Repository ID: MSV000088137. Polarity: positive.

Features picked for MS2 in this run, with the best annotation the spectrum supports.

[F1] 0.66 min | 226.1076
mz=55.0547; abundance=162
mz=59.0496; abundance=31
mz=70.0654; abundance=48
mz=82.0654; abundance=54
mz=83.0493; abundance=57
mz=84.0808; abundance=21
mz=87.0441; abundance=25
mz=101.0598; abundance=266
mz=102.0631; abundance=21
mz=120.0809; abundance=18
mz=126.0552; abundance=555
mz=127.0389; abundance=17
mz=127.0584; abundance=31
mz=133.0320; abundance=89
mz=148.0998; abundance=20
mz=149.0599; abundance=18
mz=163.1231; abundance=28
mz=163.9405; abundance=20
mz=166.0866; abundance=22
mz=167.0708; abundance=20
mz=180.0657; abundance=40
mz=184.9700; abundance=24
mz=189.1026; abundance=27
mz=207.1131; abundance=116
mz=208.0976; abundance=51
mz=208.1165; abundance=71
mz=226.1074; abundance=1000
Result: Ion C11H16NO4+, likely [M+H]+ of C11H15NO4; structure open.
Peak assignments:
  226.1074 C11H16NO4+ precursor
  208.0976 C11H14NO3+
  180.0657 C9H10NO3+
  126.0552 C6H8NO2+
  101.0598 C5H9O2+
  87.0441 C4H7O2+
  83.0493 C5H7O+
  82.0654 C5H8N+
  70.0654 C4H8N+
  59.0496 C3H7O+
  55.0547 C4H7+
Candidates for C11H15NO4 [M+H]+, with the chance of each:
  5-(3-hydroxy-2-methyl-4-oxo-1-pyridinyl)pentanoic acid, Cc1c(O)c(=O)ccn1CCCCC(=O)O, p=0.17
  Cc1cc(O)cc(=O)n1CCCCC(=O)O (in silico), p=0.06
  something else, p=0.77

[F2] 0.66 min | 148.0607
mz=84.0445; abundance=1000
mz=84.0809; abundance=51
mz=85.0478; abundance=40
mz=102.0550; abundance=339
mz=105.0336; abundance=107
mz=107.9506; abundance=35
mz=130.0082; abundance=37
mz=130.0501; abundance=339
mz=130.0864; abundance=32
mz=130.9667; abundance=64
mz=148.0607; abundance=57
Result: [M+H]+, C5H9NO4, NC(CCC(=O)O)C(=O)O, glutamic acid [level 2]. Class: Organic acids and derivatives > Carboxylic acids and derivatives.
Peak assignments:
  148.0607 C5H10NO4+ precursor
  130.0501 C5H8NO3+
  102.0550 C4H8NO2+
  84.0445 C4H6NO+

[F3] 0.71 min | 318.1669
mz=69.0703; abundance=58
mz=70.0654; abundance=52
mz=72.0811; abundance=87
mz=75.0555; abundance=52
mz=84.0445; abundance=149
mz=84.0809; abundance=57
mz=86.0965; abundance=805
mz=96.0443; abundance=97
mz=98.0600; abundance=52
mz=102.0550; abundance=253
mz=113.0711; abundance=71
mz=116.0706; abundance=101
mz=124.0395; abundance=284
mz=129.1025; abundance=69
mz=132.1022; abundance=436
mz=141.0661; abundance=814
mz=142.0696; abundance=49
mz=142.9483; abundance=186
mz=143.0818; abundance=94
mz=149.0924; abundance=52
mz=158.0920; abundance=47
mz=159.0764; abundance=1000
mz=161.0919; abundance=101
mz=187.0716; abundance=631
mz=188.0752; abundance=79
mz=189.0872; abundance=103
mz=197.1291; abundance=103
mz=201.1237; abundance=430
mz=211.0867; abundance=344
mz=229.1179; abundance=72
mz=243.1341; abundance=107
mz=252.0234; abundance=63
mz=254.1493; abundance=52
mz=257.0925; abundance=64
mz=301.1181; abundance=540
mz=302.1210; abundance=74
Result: Ion C13H24N3O6+, likely [M+H]+ of C13H23N3O6; structure open. Likely class: Carboxylic acids and derivatives.
Peak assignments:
  254.1493 C12H20N3O3+
  243.1341 C11H19N2O4+
  229.1179 C10H17N2O4+
  201.1237 C9H17N2O3+
  197.1291 C10H17N2O2+
  189.0872 C7H13N2O4+
  187.0716 C7H11N2O4+
  161.0919 C6H13N2O3+
  159.0764 C6H11N2O3+
  158.0920 C6H12N3O2+
  149.0924 C5H13N2O3+
  143.0818 C6H11N2O2+
  141.0661 C6H9N2O2+
  132.1022 C6H14NO2+
  129.1025 C6H13N2O+
  124.0395 C6H6NO2+
  116.0706 C5H10NO2+
  113.0711 C5H9N2O+
  102.0550 C4H8NO2+
  98.0600 C5H8NO+
  96.0443 C5H6NO+
  86.0965 C5H12N+
  84.0809 C5H10N+
  84.0445 C4H6NO+
  75.0555 C2H7N2O+
  72.0811 C4H10N+
  70.0654 C4H8N+
  69.0703 C5H9+
Candidates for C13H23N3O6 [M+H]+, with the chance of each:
  Gly-Glu-Ile, CCC(C)C(NC(=O)C(CCC(=O)O)NC(=O)CN)C(=O)O, p=0.10
  Gly-Glu-Leu, CC(C)CC(NC(=O)C(CCC(=O)O)NC(=O)CN)C(=O)O, p=0.09
  something else, p=0.81

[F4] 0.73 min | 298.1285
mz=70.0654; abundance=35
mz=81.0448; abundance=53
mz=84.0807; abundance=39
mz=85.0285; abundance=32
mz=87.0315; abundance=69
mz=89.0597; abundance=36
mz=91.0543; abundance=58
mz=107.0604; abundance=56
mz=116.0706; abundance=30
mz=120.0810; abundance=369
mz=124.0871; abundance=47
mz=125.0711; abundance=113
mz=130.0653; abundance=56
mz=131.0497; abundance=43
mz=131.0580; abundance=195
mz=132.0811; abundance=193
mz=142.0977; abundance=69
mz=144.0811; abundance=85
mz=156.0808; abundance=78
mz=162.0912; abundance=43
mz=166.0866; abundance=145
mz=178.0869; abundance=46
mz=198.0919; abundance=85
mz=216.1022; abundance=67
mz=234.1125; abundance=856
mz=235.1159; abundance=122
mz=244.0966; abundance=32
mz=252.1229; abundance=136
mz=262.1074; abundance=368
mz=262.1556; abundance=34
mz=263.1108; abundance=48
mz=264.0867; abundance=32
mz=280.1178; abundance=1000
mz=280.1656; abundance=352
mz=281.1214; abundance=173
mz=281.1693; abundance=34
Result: Ion C14H20NO6+, likely [M+H]+ of C14H19NO6; structure open. Likely class: Carboxylic acids and derivatives.
Peak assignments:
  280.1178 C14H18NO5+
  262.1074 C14H16NO4+
  252.1229 C13H18NO4+
  234.1125 C13H16NO3+
  216.1022 C13H14NO2+
  198.0919 C13H12NO+
  178.0869 C10H12NO2+
  166.0866 C9H12NO2+
  162.0912 C10H12NO+
  156.0808 C11H10N+
  144.0811 C10H10N+
  132.0811 C9H10N+
  131.0497 C9H7O+
  130.0653 C9H8N+
  120.0810 C8H10N+
  91.0543 C7H7+
Candidates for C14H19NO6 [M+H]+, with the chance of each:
  O=C(O)C(Cc1ccccc1)NCC1(O)OCC(O)C1O, p=0.24
  O=C(O)C(Cc1ccccc1)NCC(=O)C(O)C(O)CO, p=0.19
  something else, p=0.57

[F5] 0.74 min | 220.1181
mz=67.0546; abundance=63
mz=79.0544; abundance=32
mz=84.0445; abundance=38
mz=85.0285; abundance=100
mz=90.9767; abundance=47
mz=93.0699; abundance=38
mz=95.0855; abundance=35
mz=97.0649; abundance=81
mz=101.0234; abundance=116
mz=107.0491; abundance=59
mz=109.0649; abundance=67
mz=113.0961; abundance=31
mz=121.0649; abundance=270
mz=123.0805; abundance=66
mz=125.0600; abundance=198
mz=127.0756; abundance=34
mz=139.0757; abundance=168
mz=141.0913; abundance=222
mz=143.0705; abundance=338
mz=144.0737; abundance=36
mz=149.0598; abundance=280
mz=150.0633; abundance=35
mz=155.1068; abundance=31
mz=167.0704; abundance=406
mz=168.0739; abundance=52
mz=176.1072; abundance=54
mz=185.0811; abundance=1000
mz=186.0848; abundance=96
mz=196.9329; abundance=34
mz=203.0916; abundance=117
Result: The ion is C9H18NO5+.
Peak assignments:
  203.0916 C9H15O5+
  185.0811 C9H13O4+
  167.0704 C9H11O3+
  149.0598 C9H9O2+
  143.0705 C7H11O3+
  141.0913 C8H13O2+
  139.0757 C8H11O2+
  125.0600 C7H9O2+
  123.0805 C8H11O+
  121.0649 C8H9O+
  109.0649 C7H9O+
  107.0491 C7H7O+
  101.0234 C4H5O3+
  97.0649 C6H9O+
  85.0285 C4H5O2+
  67.0546 C5H7+

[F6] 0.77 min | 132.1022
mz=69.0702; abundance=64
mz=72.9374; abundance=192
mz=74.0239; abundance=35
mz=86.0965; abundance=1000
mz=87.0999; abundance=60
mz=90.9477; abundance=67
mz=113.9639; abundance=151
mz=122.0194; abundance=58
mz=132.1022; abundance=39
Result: The ion is C6H14NO2+. Likely class: Carboxylic acids and derivatives. May be an in-source fragment.
Peak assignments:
  132.1022 C6H14NO2+ precursor
  86.0965 C5H12N+
  69.0702 C5H9+

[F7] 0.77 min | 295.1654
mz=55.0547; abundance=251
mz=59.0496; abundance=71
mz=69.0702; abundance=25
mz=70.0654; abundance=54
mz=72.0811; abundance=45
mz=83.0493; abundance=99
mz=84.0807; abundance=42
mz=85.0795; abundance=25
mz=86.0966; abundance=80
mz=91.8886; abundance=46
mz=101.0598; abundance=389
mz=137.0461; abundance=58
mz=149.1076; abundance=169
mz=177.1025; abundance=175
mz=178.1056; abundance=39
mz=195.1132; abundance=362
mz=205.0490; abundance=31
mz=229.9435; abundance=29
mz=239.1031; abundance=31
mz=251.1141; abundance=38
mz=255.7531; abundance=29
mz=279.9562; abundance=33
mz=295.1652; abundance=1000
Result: The ion is C15H23N2O4+.
Peak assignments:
  295.1652 C15H23N2O4+ precursor
  239.1031 C11H15N2O4+
  195.1132 C10H15N2O2+
  177.1025 C10H13N2O+
  149.1076 C9H13N2+
  101.0598 C5H9O2+
  86.0966 C5H12N+
  84.0807 C5H10N+
  83.0493 C5H7O+
  72.0811 C4H10N+
  70.0654 C4H8N+
  69.0702 C5H9+
  59.0496 C3H7O+
  55.0547 C4H7+

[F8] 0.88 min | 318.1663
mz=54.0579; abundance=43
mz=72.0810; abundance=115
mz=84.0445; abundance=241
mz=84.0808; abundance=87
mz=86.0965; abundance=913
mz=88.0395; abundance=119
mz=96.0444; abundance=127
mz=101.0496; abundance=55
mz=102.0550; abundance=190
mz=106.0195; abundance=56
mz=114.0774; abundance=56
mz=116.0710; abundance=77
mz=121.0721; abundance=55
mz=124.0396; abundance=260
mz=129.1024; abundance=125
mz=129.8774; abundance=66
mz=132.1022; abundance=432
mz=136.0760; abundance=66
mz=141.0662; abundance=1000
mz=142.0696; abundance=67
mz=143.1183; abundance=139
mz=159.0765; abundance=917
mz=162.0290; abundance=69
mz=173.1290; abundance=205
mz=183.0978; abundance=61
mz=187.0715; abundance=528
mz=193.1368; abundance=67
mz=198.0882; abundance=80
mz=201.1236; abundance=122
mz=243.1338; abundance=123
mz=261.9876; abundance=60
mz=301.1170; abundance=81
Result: Ion C13H24N3O6+, likely [M+H]+ of C13H23N3O6; structure open.
Peak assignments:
  243.1338 C11H19N2O4+
  201.1236 C9H17N2O3+
  198.0882 C8H12N3O3+
  187.0715 C7H11N2O4+
  183.0978 C5H15N2O5+
  173.1290 C8H17N2O2+
  159.0765 C6H11N2O3+
  143.1183 C7H15N2O+
  141.0662 C6H9N2O2+
  136.0760 C8H10NO+
  132.1022 C6H14NO2+
  129.1024 C6H13N2O+
  124.0396 C6H6NO2+
  116.0710 C5H10NO2+
  102.0550 C4H8NO2+
  96.0444 C5H6NO+
  88.0395 C3H6NO2+
  86.0965 C5H12N+
  84.0808 C5H10N+
  84.0445 C4H6NO+
  72.0810 C4H10N+

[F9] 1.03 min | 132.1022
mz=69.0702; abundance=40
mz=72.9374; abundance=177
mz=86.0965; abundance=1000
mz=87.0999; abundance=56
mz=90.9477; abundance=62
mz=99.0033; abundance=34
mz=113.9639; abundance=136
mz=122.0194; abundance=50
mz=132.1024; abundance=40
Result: Ion C6H14NO2+, likely [M+H]+ of C6H13NO2; structure open. Likely class: Carboxylic acids and derivatives.
Peak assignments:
  132.1024 C6H14NO2+ precursor
  86.0965 C5H12N+
  69.0702 C5H9+
Candidates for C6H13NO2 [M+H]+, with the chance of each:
  Leucine, CC(C)CC(N)C(=O)O, p=0.23
  Isoleucine, CCC(C)C(N)C(=O)O, p=0.12
  Norleucine, CCCCC(N)C(=O)O, p=0.05
  something else, p=0.60

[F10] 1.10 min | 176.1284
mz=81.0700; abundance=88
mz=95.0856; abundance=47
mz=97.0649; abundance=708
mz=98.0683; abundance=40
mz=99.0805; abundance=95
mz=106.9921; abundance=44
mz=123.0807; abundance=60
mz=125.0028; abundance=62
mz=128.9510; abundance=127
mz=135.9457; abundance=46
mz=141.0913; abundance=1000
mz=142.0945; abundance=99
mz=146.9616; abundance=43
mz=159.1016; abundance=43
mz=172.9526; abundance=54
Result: Ion C8H18NO3+, likely [M+NH4]+ of C8H14O3; structure open.
Peak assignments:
  159.1016 C8H15O3+
  141.0913 C8H13O2+
  123.0807 C8H11O+
  99.0805 C6H11O+
  97.0649 C6H9O+
  95.0856 C7H11+
  81.0700 C6H9+
Candidates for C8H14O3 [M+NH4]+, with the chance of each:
  5-ethyl-5-[(1R)-1-hydroxyethyl]oxolan-2-one, CCC1(C(C)O)CCC(=O)O1, p=0.05
  4-ethyl-5-oxohexanoic acid, CCC(CCC(=O)O)C(C)=O, p=0.05
  6-(1-hydroxyethyl)-5-methyloxan-2-one, CC(O)C1OC(=O)CCC1C, p=0.04
  something else, p=0.86

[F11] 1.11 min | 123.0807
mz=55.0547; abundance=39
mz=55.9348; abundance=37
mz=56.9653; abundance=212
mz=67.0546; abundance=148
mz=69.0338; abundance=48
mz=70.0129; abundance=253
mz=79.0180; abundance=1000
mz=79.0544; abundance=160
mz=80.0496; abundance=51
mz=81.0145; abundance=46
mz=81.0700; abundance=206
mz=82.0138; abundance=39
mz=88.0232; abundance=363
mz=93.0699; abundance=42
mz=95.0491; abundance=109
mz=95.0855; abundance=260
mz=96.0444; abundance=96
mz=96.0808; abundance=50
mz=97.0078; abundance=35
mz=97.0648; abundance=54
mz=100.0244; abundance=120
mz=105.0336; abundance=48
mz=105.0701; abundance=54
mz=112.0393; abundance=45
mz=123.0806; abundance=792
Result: Ion C8H11O+, likely [M+H]+ of C8H10O; structure open.
Peak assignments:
  123.0806 C8H11O+ precursor
  105.0701 C8H9+
  97.0648 C6H9O+
  95.0855 C7H11+
  95.0491 C6H7O+
  93.0699 C7H9+
  81.0700 C6H9+
  79.0544 C6H7+
  79.0180 C5H3O+
  69.0338 C4H5O+
  67.0546 C5H7+

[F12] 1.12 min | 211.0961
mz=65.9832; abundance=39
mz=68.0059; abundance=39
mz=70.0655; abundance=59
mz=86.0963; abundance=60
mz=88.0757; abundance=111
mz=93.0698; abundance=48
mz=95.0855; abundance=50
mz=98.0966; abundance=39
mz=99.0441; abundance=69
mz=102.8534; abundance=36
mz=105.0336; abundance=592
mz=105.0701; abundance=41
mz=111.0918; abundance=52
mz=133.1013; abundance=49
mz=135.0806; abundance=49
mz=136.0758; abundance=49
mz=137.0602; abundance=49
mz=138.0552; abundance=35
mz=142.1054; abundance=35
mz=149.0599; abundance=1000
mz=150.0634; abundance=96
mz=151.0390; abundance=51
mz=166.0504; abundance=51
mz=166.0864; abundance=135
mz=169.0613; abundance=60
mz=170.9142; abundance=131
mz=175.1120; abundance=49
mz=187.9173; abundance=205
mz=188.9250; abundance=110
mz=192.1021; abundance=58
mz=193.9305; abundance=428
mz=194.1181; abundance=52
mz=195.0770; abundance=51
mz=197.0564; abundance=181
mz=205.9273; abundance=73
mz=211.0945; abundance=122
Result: Ion C11H15O4+, likely [M+H]+ of C11H14O4; structure open. Likely class: Benzene and substituted derivatives.
Peak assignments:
  211.0945 C11H15O4+ precursor
  151.0390 C8H7O3+
  149.0599 C9H9O2+
  137.0602 C8H9O2+
  135.0806 C9H11O+
  133.1013 C10H13+
  105.0701 C8H9+
  105.0336 C7H5O+
  99.0441 C5H7O2+
  95.0855 C7H11+
  93.0698 C7H9+
Candidates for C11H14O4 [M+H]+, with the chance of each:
  2-(2-Hydroxyethoxy)ethyl benzoate, O=C(OCCOCCO)c1ccccc1, p=0.52
  something else, p=0.48

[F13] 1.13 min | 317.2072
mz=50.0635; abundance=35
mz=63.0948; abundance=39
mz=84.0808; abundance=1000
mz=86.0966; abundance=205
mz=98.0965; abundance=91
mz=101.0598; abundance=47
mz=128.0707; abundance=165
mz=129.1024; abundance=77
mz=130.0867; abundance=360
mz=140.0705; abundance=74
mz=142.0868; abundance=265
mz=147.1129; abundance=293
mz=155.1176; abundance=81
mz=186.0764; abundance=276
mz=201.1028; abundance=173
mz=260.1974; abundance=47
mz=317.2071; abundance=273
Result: Ion C15H29N2O5+, likely [M+H]+ of C15H28N2O5; structure open. Likely class: Carboxylic acids and derivatives.
Peak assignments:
  317.2071 C15H29N2O5+ precursor
  201.1028 C12H13N2O+
  186.0764 C8H12NO4+
  155.1176 C8H15N2O+
  147.1129 C6H15N2O2+
  142.0868 C7H12NO2+
  140.0705 C7H10NO2+
  130.0867 C6H12NO2+
  129.1024 C6H13N2O+
  128.0707 C6H10NO2+
  101.0598 C5H9O2+
  98.0965 C6H12N+
  86.0966 C5H12N+
  84.0808 C5H10N+
Candidates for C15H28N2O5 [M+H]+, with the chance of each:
  9-[[(5S)-5-amino-5-carboxypentyl]amino]-9-oxononanoic acid, NC(CCCCNC(=O)CCCCCCCC(=O)O)C(=O)O, p=0.10
  9-[[(1S)-5-amino-1-carboxypentyl]amino]-9-oxononanoic acid, NCCCCC(NC(=O)CCCCCCCC(=O)O)C(=O)O (in silico), p=0.08
  something else, p=0.82

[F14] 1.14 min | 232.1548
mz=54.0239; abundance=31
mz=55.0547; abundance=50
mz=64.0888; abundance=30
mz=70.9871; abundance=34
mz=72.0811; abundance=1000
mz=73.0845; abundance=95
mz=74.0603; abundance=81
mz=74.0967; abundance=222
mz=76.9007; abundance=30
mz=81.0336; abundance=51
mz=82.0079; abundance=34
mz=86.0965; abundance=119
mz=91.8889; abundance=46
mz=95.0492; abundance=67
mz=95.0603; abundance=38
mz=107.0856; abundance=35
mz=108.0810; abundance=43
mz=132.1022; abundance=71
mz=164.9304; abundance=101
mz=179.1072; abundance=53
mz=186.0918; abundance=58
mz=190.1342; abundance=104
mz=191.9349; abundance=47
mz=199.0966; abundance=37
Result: The ion is C11H22NO4+. Likely class: Carboxylic acids and derivatives.
Peak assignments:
  179.1072 C11H15O2+
  132.1022 C6H14NO2+
  108.0810 C7H10N+
  95.0492 C6H7O+
  86.0965 C5H12N+
  81.0336 C5H5O+
  74.0967 C4H12N+
  74.0603 C3H8NO+
  72.0811 C4H10N+
  55.0547 C4H7+

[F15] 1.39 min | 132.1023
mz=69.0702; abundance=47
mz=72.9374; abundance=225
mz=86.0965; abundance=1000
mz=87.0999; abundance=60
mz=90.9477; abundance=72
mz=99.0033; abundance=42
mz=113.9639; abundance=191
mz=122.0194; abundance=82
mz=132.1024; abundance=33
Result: Ion C6H14NO2+, likely [M+H]+ of C6H13NO2; structure open. Likely class: Carboxylic acids and derivatives.
Peak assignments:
  132.1024 C6H14NO2+ precursor
  86.0965 C5H12N+
  69.0702 C5H9+
Candidates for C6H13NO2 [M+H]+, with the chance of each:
  Leucine, CC(C)CC(N)C(=O)O, p=0.23
  Isoleucine, CCC(C)C(N)C(=O)O, p=0.12
  Norleucine, CCCCC(N)C(=O)O, p=0.05
  something else, p=0.60

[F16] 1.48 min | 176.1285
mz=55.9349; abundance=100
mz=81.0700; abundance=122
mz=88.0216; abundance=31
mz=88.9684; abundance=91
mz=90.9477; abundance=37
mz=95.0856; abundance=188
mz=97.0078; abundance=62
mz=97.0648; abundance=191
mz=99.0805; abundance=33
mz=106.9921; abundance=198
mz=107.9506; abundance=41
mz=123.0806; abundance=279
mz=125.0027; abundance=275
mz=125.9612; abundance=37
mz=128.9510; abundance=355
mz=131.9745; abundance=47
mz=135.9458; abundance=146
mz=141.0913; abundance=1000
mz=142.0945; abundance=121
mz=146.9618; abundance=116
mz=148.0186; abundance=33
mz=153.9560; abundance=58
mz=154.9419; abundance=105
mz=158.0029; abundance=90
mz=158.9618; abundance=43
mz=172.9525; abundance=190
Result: Ion C8H18NO3+, likely [M+NH4]+ of C8H14O3; structure open.
Peak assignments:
  141.0913 C8H13O2+
  123.0806 C8H11O+
  97.0648 C6H9O+
  95.0856 C7H11+
  81.0700 C6H9+
Candidates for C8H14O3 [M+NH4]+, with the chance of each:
  5-ethyl-5-[(1R)-1-hydroxyethyl]oxolan-2-one, CCC1(C(C)O)CCC(=O)O1, p=0.05
  4-ethyl-5-oxohexanoic acid, CCC(CCC(=O)O)C(C)=O, p=0.05
  6-(1-hydroxyethyl)-5-methyloxan-2-one, CC(O)C1OC(=O)CCC1C, p=0.04
  something else, p=0.86

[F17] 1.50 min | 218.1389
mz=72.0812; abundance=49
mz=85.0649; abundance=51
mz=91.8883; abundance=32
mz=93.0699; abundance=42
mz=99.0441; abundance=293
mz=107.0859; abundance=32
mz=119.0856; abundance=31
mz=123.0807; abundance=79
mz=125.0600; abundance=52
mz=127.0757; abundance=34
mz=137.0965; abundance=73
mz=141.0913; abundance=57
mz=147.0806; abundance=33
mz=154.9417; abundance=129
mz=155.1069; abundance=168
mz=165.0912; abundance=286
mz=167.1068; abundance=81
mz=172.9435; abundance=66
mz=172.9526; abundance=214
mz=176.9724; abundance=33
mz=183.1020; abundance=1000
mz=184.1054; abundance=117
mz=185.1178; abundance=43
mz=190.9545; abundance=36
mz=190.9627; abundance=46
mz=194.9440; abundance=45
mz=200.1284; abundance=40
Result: Ion C10H20NO4+, likely [M+NH4]+ of C10H16O4; structure open.
Peak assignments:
  200.1284 C10H18NO3+
  183.1020 C10H15O3+
  165.0912 C10H13O2+
  155.1069 C9H15O2+
  141.0913 C8H13O2+
  137.0965 C9H13O+
  125.0600 C7H9O2+
  123.0807 C8H11O+
  99.0441 C5H7O2+
  93.0699 C7H9+
  85.0649 C5H9O+
Candidates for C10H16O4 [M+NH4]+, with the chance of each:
  6,9-dioxo-decanoic acid, CC(=O)CCC(=O)CCCCC(=O)O, p=0.17
  something else, p=0.83

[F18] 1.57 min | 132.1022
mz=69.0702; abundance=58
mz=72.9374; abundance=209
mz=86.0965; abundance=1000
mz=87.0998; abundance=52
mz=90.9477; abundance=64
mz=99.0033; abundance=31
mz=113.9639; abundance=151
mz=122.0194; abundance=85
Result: Ion C6H14NO2+, likely [M+H]+ of C6H13NO2; structure open. Likely class: Carboxylic acids and derivatives.
Peak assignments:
  86.0965 C5H12N+
  69.0702 C5H9+
Candidates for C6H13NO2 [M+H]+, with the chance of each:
  Leucine, CC(C)CC(N)C(=O)O, p=0.23
  Isoleucine, CCC(C)C(N)C(=O)O, p=0.12
  Norleucine, CCCCC(N)C(=O)O, p=0.05
  something else, p=0.60
